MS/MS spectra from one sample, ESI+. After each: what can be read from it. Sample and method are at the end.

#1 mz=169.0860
169.086	1.00 "precursor"
109.065	0.17 "C7H9O+"
81.070	0.11 "C6H9+"
123.081	0.08 "C8H11O+"
141.092	0.04 "C8H13O2+"
70.066	0.03
111.044	0.03 "C6H7O2+"
109.101	0.03
71.050	0.03 "C4H7O+"
141.128	0.02
99.081	0.02 "C6H11O+"
67.055	0.02 "C5H7+"
151.076	0.01 "C9H11O2+"
123.117	0.01
91.054	0.01 "C7H7+"
151.112	0.01
133.101	0.01
95.086	0.01 "C7H11+"
Which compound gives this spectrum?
Formula only (level 4): C9H12O3, [M+H]+. Retention 8.3 min.

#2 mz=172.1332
109.101	1.00 "C8H13+"
67.055	0.52 "C5H7+"
155.107	0.20 "C9H15O2+"
121.008	0.13
139.018	0.13
119.086	0.10 "C9H11+"
95.086	0.08 "C7H11+"
137.096	0.07 "C9H13O+"
83.086	0.04 "C6H11+"
172.134	0.04 "precursor"
111.081	0.04
93.070	0.04
59.050	0.04
71.050	0.03
81.070	0.03
167.013	0.03
55.055	0.02
85.065	0.02
What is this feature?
Composition C9H18NO2+; not identified further. (p = 1.00). Retention 8.2 min.

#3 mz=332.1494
212.107	1.00 "C14H14NO+"
230.118	0.92 "C14H16NO2+"
256.097	0.13 "C15H14NO3+"
270.113	0.11 "C16H16NO3+"
288.123	0.11 "C16H18NO4+"
144.081	0.09 "C10H10N+"
87.044	0.07 "C4H7O2+"
224.107	0.06 "C15H14NO+"
252.103	0.04 "C16H14NO2+"
57.034	0.04
268.133	0.03
75.044	0.02
156.081	0.02
95.086	0.02
314.232	0.02
332.149	0.02 "precursor"
What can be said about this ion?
Ion C18H22NO5+, likely [M+H]+ of C18H21NO5; structure open. (p = 0.99). Retention 8.5 min.

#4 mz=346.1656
173.118	1.00 "C9H17O3+"
256.134	0.89 "C16H18NO2+"
268.134	0.83 "C17H18NO2+"
155.107	0.78 "C9H15O2+"
109.101	0.58 "C8H13+"
275.201	0.44
286.144	0.43 "C17H20NO3+"
346.166	0.43 "precursor"
240.139	0.35 "C16H18NO+"
103.039	0.32 "C4H7O3+"
107.086	0.31 "C8H11+"
210.128	0.25 "C15H16N+"
67.055	0.23 "C5H7+"
244.134	0.22 "C15H18NO2+"
282.149	0.18 "C18H20NO2+"
95.086	0.18 "C7H11+"
125.096	0.17 "C8H13O+"
168.081	0.16 "C12H10N+"
Annotation?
Composition C19H24NO5+; not identified further. (p = 0.98). Retention 8.6 min.

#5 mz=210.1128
164.107	1.00 "C10H14NO+"
122.097	0.74 "C8H12N+"
168.102	0.29 "C9H14NO2+"
146.097	0.13 "C10H12N+"
178.058	0.10
210.112	0.10 "precursor"
192.102	0.05 "C11H14NO2+"
182.117	0.04 "C10H16NO2+"
146.032	0.03
136.112	0.03
55.055	0.02
Identity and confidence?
Ion C11H16NO3+, likely [M+H]+ of C11H15NO3; structure open. Class: Carboxylic acids and derivatives. (p = 0.99). Retention 8.6 min.
Ranked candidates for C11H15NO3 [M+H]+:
CC(=O)c1cccn1C(C(=O)O)C(C)C (in silico) 0.13
3-methyl-2-(2-oxo-3H-azepin-1-yl)butanoic acid, CC(C)C(C(=O)O)N1C=CC=CCC1=O 0.06
not listed 0.81

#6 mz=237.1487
237.149	1.00 "precursor"
153.055	0.49 "C8H9O3+"
55.055	0.25 "C4H7+"
141.055	0.24 "C7H9O3+"
159.117	0.17 "C12H15+"
125.023	0.16 "C6H5O3+"
97.101	0.15 "C7H13+"
121.101	0.14 "C9H13+"
145.101	0.13 "C11H13+"
95.085	0.13 "C7H11+"
93.070	0.11 "C7H9+"
69.070	0.10 "C5H9+"
125.060	0.10 "C7H9O2+"
179.106	0.09 "C11H15O2+"
81.070	0.09 "C6H9+"
193.159	0.07 "C13H21O+"
181.086	0.07 "C10H13O3+"
119.086	0.06 "C9H11+"
Identity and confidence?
Composition C14H21O3+; not identified further. (p = 0.99). Retention 8.8 min.

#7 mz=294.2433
277.217	1.00 "C18H29O2+"
170.118	0.57 "C9H16NO2+"
107.086	0.45 "C8H11+"
93.070	0.41 "C7H9+"
81.070	0.40 "C6H9+"
67.055	0.38 "C5H7+"
135.117	0.35 "C10H15+"
71.086	0.35 "C5H11+"
161.132	0.32 "C12H17+"
95.086	0.32 "C7H11+"
259.206	0.31 "C18H27O+"
99.081	0.28 "C6H11O+"
109.101	0.28 "C8H13+"
121.102	0.25 "C9H13+"
85.102	0.25 "C6H13+"
79.055	0.23 "C6H7+"
151.113	0.23 "C10H15O+"
113.097	0.22 "C7H13O+"
Identity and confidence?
Composition C18H32NO2+; not identified further. (p = 0.98). Retention 8.2 min.

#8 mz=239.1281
239.128	1.00 "precursor"
95.086	0.59 "C7H11+"
99.081	0.38 "C6H11O+"
123.080	0.16 "C8H11O+"
153.055	0.13 "C8H9O3+"
221.118	0.11 "C13H17O3+"
179.070	0.08 "C10H11O3+"
81.070	0.05 "C6H9+"
165.055	0.03 "C9H9O3+"
125.024	0.03 "C6H5O3+"
179.106	0.03 "C11H15O2+"
203.107	0.03 "C13H15O2+"
67.055	0.03 "C5H7+"
151.112	0.02
119.085	0.02
141.055	0.01
99.044	0.01
Best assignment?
Composition C13H19O4+; not identified further. (p = 1.00). Retention 8.4 min.

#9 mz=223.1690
163.148	1.00 "C12H19+"
93.070	0.97 "C7H9+"
107.086	0.70 "C8H11+"
205.159	0.51 "C14H21O+"
135.081	0.46 "C9H11O+"
121.101	0.40 "C9H13+"
149.096	0.40 "C10H13O+"
95.086	0.38 "C7H11+"
223.168	0.38 "precursor"
81.070	0.38 "C6H9+"
187.148	0.34 "C14H19+"
109.101	0.31 "C8H13+"
67.055	0.26 "C5H7+"
79.054	0.23 "C6H7+"
131.086	0.21
153.091	0.15 "C9H13O2+"
145.101	0.14 "C11H13+"
91.054	0.13 "C7H7+"
What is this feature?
Composition C14H23O2+; not identified further. (p = 1.00). Retention 8.7 min.

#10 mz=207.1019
207.102	1.00 "precursor"
175.076	0.42 "C11H11O2+"
147.081	0.23 "C10H11O+"
115.054	0.12 "C9H7+"
119.086	0.08 "C9H11+"
115.964	0.07
143.049	0.06 "C10H7O+"
91.054	0.05 "C7H7+"
129.070	0.04 "C10H9+"
149.096	0.03
107.049	0.03
192.078	0.02
143.038	0.02
117.070	0.02 "C9H9+"
189.165	0.01
157.076	0.01
174.068	0.01
132.057	0.01
Identity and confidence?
Level 3: related to the [M+H-H2O]+ ion of Sinapyl alcohol, COc1cc(C=CCO)cc(OC)c1O, with +CH2 (+14.0157 Da). Ion formula C12H15O3+. The formula is firmer than the structure. Retention 8.2 min.

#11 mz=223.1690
121.101	1.00 "C9H13+"
81.070	0.76 "C6H9+"
95.086	0.73 "C7H11+"
67.055	0.72 "C5H7+"
163.148	0.70 "C12H19+"
109.101	0.67 "C8H13+"
93.070	0.67 "C7H9+"
107.086	0.65 "C8H11+"
223.168	0.62 "precursor"
149.096	0.47 "C10H13O+"
205.159	0.43 "C14H21O+"
131.086	0.41
187.148	0.33 "C14H19+"
79.054	0.32 "C6H7+"
55.055	0.28 "C4H7+"
145.102	0.27 "C11H13+"
123.117	0.26 "C9H15+"
153.055	0.25
What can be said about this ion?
Composition C14H23O2+; not identified further. (p = 1.00). Retention 8.4 min.

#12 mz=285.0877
285.087	1.00 "precursor"
257.092	0.28 "C14H13N2O3+"
213.066	0.25 "C12H9N2O2+"
169.076	0.07 "C11H9N2+"
195.056	0.07 "C12H7N2O+"
239.118	0.04
211.088	0.04
255.077	0.03 "C14H11N2O3+"
221.071	0.03 "C14H9N2O+"
239.082	0.03 "C14H11N2O2+"
227.081	0.02 "C13H11N2O2+"
257.119	0.01
193.077	0.01 "C13H9N2+"
267.077	0.01 "C15H11N2O3+"
268.191	0.01
229.061	0.01
67.055	0.01
95.877	0.01
Which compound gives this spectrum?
Ion C15H13N2O4+, likely [M+H]+ of C15H12N2O4; structure open. Class: Harmala alkaloids. (p = 0.98). Retention 8.3 min.
Ranked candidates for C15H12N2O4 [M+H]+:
O=C(O)c1cc2c([nH]c3ccccc32)c(C(=O)CCO)n1 (in silico) 0.12
CC(O)C(=O)c1nc(C(=O)O)cc2c1[nH]c1ccccc12 (in silico) 0.03
O=C(CC(O)C(=O)O)c1nccc2c1[nH]c1ccccc12 (in silico) 0.03
not listed 0.82

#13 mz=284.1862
239.128	1.00 "C13H19O4+"
99.081	0.17 "C6H11O+"
95.086	0.15 "C7H11+"
221.118	0.06 "C13H17O3+"
123.080	0.05 "C8H11O+"
153.055	0.04 "C8H9O3+"
179.071	0.03
What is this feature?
Composition C15H26NO4+; not identified further. (p = 0.99). Retention 8.4 min.

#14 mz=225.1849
189.164	1.00 "C14H21+"
207.175	0.52 "C14H23O+"
109.101	0.43 "C8H13+"
133.101	0.39
69.070	0.36 "C5H9+"
95.086	0.36 "C7H11+"
81.070	0.34 "C6H9+"
97.101	0.30 "C7H13+"
123.117	0.30 "C9H15+"
83.086	0.29 "C6H11+"
147.117	0.25 "C11H15+"
119.086	0.24 "C9H11+"
149.133	0.22 "C11H17+"
107.086	0.21 "C8H11+"
55.055	0.17 "C4H7+"
165.164	0.16 "C12H21+"
67.055	0.15 "C5H7+"
93.070	0.13 "C7H9+"
Which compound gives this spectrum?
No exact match. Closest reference: 12-Hydroxy lauric acid, O=C(O)CCCCCCCCCCCO ([M+H-H2O]+ 199.1693), shifted by +26.0157 (+C2H2). That gives C14H25O2+. Probably C2H2 more (two carbons and a double bond); the site is not known. The scaffold is a hypothesis. Retention 8.9 min.

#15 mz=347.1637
188.074	1.00 "C8H14NO2S+"
84.081	0.11 "C5H10N+"
347.163	0.10 "precursor"
142.069	0.10 "C7H12NS+"
105.001	0.04 "C3H5O2S+"
86.097	0.04
86.990	0.02
What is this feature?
Ion C15H27N2O5S+, likely [M+H]+ of C15H26N2O5S; structure open. Class: Carboxylic acids and derivatives. (p = 0.99). Retention 8.4 min.
Ranked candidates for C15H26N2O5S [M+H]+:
CC(C)CC(NC(=O)C1(CC(C)C)NC(C(=O)O)CS1)C(=O)O (in silico) 0.11
not listed 0.89

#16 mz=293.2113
275.201	1.00 "C18H27O2+"
107.086	0.77 "C8H11+"
81.070	0.30 "C6H9+"
293.211	0.29 "precursor"
95.086	0.28 "C7H11+"
105.070	0.26 "C8H9+"
125.096	0.26 "C8H13O+"
133.101	0.25 "C10H13+"
67.055	0.23 "C5H7+"
147.117	0.22 "C11H15+"
97.101	0.22 "C7H13+"
119.086	0.22 "C9H11+"
79.055	0.20 "C6H7+"
149.096	0.17 "C10H13O+"
145.101	0.17 "C11H13+"
93.070	0.16 "C7H9+"
69.070	0.16 "C5H9+"
109.101	0.14 "C8H13+"
What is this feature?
Composition C18H29O3+; not identified further. Class: Fatty Acyls. (p = 1.00). Retention 8.6 min.

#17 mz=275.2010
275.201	1.00 "precursor"
133.101	0.25 "C10H13+"
119.086	0.21 "C9H11+"
105.070	0.20 "C8H9+"
147.117	0.17 "C11H15+"
107.086	0.13 "C8H11+"
81.070	0.13 "C6H9+"
145.102	0.12 "C11H13+"
91.054	0.12 "C7H7+"
257.191	0.10 "C18H25O+"
93.070	0.09 "C7H9+"
67.055	0.08 "C5H7+"
95.086	0.08 "C7H11+"
159.117	0.08 "C12H15+"
109.101	0.07 "C8H13+"
239.180	0.07 "C18H23+"
131.086	0.07 "C10H11+"
55.055	0.07 "C4H7+"
Which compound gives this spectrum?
Composition C18H27O2+; not identified further. Class: Fatty Acyls. May be an in-source fragment. (p = 1.00). Retention 8.6 min.

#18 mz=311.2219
275.201	1.00 "C18H27O2+"
67.055	0.55 "C5H7+"
95.086	0.53 "C7H11+"
81.070	0.52 "C6H9+"
109.101	0.42 "C8H13+"
293.211	0.36 "C18H29O3+"
133.101	0.35 "C10H13+"
107.086	0.31 "C8H11+"
105.070	0.29 "C8H9+"
121.101	0.28 "C9H13+"
119.086	0.26 "C9H11+"
93.070	0.26 "C7H9+"
125.096	0.26 "C8H13O+"
147.117	0.22 "C11H15+"
79.054	0.22 "C6H7+"
135.117	0.21 "C10H15+"
97.101	0.21 "C7H13+"
145.101	0.20 "C11H13+"
Annotation?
Composition C18H31O4+; not identified further. Class: Fatty Acyls. (p = 1.00). Retention 8.7 min.

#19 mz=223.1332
223.133	1.00 "precursor"
153.055	0.37 "C8H9O3+"
125.024	0.34 "C6H5O3+"
55.055	0.31 "C4H7+"
141.055	0.30 "C7H9O3+"
83.086	0.19 "C6H11+"
107.086	0.18 "C8H11+"
95.086	0.15 "C7H11+"
81.070	0.14 "C6H9+"
121.101	0.13 "C9H13+"
145.102	0.13 "C11H13+"
109.101	0.13 "C8H13+"
93.070	0.12 "C7H9+"
177.127	0.12 "C12H17O+"
149.096	0.11 "C10H13O+"
67.055	0.10 "C5H7+"
125.060	0.10 "C7H9O2+"
119.086	0.09 "C9H11+"
Identity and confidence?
Composition C13H19O3+; not identified further. (p = 0.99). Retention 8.3 min.

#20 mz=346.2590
173.118	1.00 "C9H17O3+"
155.107	0.89 "C9H15O2+"
256.134	0.60
109.101	0.54 "C8H13+"
268.133	0.47
275.201	0.41 "C18H27O2+"
286.144	0.30
67.055	0.29 "C5H7+"
107.086	0.29 "C8H11+"
103.039	0.22 "C4H7O3+"
240.139	0.20
210.128	0.17
81.070	0.17 "C6H9+"
282.149	0.16
95.086	0.15 "C7H11+"
125.096	0.15 "C8H13O+"
97.102	0.14 "C7H13+"
119.086	0.14 "C9H11+"
What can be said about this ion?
Ion C18H36NO5+, likely [M+NH4]+ of C18H32O5; structure open. Class: Fatty Acyls. (p = 0.95). Retention 8.6 min.

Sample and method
Organism: Bacteroides thetaiotaomicron
Acquired on: Q Exactive
Medium: PSB
Extract: C18 SPE, methanol-water (1:1)
Time: 72 h
Method: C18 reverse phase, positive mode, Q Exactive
Strain: VPI-5482
Treatment: Fries extract
Study: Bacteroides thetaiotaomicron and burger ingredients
